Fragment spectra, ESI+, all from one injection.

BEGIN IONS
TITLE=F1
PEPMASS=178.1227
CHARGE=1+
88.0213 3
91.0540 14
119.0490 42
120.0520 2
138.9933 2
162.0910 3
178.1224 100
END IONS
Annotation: Composition C11H16NO+; not identified further. Elutes at 3.9 min.

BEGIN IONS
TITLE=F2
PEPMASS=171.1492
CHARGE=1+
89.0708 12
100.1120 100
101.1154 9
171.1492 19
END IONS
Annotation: Ion C9H19N2O+, likely [M+H]+ of C9H18N2O; structure open. Elutes at 3.9 min.
Possible structures for C9H18N2O [M+H]+ (probability): 1-Cyclohexyl-3-ethylurea, CCNC(=O)NC1CCCCC1 (0.06); 2-amino-N-cyclohexylpropanamide, CC(N)C(=O)NC1CCCCC1 (0.04); something else (0.90)

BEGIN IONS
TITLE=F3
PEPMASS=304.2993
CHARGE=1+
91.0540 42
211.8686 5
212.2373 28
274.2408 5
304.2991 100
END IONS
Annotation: Composition C21H38N+; not identified further. Elutes at 4.0 min.

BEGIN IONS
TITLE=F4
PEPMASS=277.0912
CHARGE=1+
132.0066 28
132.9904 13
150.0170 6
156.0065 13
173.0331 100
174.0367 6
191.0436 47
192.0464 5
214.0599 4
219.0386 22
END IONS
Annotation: Unassigned. Elutes at 4.1 min.

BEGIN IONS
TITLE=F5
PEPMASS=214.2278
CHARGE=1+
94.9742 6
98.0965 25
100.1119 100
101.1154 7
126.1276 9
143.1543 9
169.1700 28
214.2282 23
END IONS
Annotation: Ion C12H28N3+, likely [M+H]+ of C12H27N3; structure open. Elutes at 5.0 min.

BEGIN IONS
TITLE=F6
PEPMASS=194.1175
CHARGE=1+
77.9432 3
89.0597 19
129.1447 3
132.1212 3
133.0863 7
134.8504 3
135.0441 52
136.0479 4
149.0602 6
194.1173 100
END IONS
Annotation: Composition C11H16NO2+; not identified further. Elutes at 5.2 min.

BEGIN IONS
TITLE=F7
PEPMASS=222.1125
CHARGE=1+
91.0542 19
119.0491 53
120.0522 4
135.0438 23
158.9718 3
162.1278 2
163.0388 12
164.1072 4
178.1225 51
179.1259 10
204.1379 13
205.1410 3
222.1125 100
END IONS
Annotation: Composition C12H16NO3+; not identified further. Elutes at 5.2 min.

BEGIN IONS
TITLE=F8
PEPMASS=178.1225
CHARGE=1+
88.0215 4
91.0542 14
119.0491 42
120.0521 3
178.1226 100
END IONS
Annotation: Composition C11H16NO+; not identified further. Elutes at 5.2 min.

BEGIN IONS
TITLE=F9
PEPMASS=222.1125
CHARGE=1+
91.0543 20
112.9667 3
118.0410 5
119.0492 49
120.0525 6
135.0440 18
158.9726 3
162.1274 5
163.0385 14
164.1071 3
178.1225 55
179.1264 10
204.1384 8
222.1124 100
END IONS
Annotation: Composition C12H16NO3+; not identified further. Elutes at 5.4 min.

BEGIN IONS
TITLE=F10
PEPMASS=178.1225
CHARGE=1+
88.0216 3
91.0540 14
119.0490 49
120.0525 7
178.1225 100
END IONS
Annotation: Composition C11H16NO+; not identified further. Elutes at 5.4 min.

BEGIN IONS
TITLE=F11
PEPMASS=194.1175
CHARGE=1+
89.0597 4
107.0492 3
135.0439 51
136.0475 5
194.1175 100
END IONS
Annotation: Composition C11H16NO2+; not identified further. Elutes at 5.7 min.

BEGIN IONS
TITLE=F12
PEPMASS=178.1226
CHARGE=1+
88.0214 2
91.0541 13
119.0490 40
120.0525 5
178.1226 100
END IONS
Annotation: Composition C11H16NO+; not identified further. Elutes at 5.7 min.
Possible structures for C11H16NO [M]+ (probability): trimethyl(phenacyl)azanium, C[N+](C)(C)CC(=O)c1ccccc1 (0.15); (2-formylphenyl)methyl-trimethylazanium, C[N+](C)(C)Cc1ccccc1C=O (0.05); something else (0.80)

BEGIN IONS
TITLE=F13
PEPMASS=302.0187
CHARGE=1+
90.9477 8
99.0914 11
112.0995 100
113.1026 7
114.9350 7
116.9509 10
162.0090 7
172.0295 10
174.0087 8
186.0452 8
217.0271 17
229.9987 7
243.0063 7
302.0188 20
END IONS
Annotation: No annotation. Elutes at 5.8 min.

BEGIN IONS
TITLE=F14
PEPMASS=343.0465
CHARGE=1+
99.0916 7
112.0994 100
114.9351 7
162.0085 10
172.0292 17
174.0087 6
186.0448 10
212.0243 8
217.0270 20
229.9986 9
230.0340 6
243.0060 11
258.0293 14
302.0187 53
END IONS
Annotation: Unknown. Elutes at 5.8 min.

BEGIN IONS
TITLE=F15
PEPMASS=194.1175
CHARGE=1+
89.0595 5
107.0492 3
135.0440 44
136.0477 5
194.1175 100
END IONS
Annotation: Composition C11H16NO2+; not identified further. Elutes at 5.9 min.

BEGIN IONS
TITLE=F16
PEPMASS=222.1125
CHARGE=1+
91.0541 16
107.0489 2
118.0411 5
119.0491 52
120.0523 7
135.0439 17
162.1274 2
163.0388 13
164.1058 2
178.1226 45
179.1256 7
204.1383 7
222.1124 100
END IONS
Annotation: Composition C12H16NO3+; not identified further. Elutes at 5.9 min.

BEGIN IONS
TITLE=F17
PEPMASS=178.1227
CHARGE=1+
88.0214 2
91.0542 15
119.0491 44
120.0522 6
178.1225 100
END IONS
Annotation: Composition C11H16NO+; not identified further. Elutes at 6.0 min.

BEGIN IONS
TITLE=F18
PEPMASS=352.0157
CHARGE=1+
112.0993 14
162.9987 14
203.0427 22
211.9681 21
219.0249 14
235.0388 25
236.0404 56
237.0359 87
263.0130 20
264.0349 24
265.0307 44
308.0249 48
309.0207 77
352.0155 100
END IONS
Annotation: No confident match or formula. Elutes at 6.1 min.

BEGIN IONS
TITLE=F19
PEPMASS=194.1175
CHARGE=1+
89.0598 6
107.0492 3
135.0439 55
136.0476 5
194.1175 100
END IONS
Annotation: Composition C11H16NO2+; not identified further. Elutes at 6.2 min.

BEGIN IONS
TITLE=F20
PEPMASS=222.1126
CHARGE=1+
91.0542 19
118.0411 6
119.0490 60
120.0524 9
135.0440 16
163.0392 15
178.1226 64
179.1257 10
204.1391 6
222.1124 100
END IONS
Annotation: Composition C12H16NO3+; not identified further. Elutes at 6.2 min.

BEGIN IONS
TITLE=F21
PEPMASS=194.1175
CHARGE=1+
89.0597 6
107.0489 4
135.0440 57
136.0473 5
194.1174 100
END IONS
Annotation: Composition C11H16NO2+; not identified further. Elutes at 6.4 min.

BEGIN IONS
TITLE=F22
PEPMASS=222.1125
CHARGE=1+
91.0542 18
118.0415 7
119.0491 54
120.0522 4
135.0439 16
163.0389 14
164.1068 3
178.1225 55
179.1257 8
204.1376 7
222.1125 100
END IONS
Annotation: Composition C12H16NO3+; not identified further. Elutes at 6.4 min.

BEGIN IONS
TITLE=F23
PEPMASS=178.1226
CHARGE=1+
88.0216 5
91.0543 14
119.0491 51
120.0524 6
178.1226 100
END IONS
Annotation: Composition C11H16NO+; not identified further. Elutes at 6.6 min.

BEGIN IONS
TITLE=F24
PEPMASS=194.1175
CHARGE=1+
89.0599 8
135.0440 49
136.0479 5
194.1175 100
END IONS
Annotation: Composition C11H16NO2+; not identified further. Elutes at 6.7 min.

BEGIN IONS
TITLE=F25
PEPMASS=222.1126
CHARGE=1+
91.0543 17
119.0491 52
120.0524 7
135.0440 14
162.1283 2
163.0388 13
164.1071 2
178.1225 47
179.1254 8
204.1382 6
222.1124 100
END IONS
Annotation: Composition C12H16NO3+; not identified further. Elutes at 6.7 min.

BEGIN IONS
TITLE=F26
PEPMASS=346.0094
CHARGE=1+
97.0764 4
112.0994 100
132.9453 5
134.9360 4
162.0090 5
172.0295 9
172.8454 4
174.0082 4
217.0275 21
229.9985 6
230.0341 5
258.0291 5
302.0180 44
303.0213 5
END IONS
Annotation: Unassigned. Elutes at 6.8 min.

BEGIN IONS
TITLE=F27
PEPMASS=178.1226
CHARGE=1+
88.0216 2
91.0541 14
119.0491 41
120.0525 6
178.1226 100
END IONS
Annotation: Composition C11H16NO+; not identified further. Elutes at 6.8 min.
Possible structures for C11H16NO [M]+ (probability): trimethyl(phenacyl)azanium, C[N+](C)(C)CC(=O)c1ccccc1 (0.15); (2-formylphenyl)methyl-trimethylazanium, C[N+](C)(C)Cc1ccccc1C=O (0.05); something else (0.80)

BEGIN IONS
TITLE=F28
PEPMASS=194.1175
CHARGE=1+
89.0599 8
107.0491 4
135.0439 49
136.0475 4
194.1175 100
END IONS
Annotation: Composition C11H16NO2+; not identified further. Elutes at 6.9 min.

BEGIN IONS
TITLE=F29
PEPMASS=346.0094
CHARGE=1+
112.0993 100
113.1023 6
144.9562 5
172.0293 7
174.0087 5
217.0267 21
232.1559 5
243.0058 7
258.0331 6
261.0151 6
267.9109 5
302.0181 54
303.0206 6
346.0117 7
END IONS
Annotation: No confident match or formula. Elutes at 7.1 min.

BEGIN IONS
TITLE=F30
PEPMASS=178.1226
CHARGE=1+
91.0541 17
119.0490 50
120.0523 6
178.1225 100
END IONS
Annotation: Composition C11H16NO+; not identified further. Elutes at 7.1 min.
Possible structures for C11H16NO [M]+ (probability): trimethyl(phenacyl)azanium, C[N+](C)(C)CC(=O)c1ccccc1 (0.15); (2-formylphenyl)methyl-trimethylazanium, C[N+](C)(C)Cc1ccccc1C=O (0.05); something else (0.80)

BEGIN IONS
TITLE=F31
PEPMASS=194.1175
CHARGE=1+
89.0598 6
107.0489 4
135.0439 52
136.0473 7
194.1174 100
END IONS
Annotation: Composition C11H16NO2+; not identified further. Elutes at 7.2 min.

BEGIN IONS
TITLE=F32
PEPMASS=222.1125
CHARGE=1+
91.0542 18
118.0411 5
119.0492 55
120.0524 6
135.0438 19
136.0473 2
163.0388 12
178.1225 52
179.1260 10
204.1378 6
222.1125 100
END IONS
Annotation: Composition C12H16NO3+; not identified further. Elutes at 7.2 min.

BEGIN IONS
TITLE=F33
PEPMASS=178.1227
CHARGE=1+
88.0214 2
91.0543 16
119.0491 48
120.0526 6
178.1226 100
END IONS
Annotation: Composition C11H16NO+; not identified further. Elutes at 7.3 min.
Possible structures for C11H16NO [M]+ (probability): trimethyl(phenacyl)azanium, C[N+](C)(C)CC(=O)c1ccccc1 (0.15); (2-formylphenyl)methyl-trimethylazanium, C[N+](C)(C)Cc1ccccc1C=O (0.05); something else (0.80)

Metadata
MS platform: Q Exactive
Run type: blank
Method: HILIC positive DDA Q Exactive
Title: HILIC LC-MS/MS of sputum from CF patients treated with tobramycin
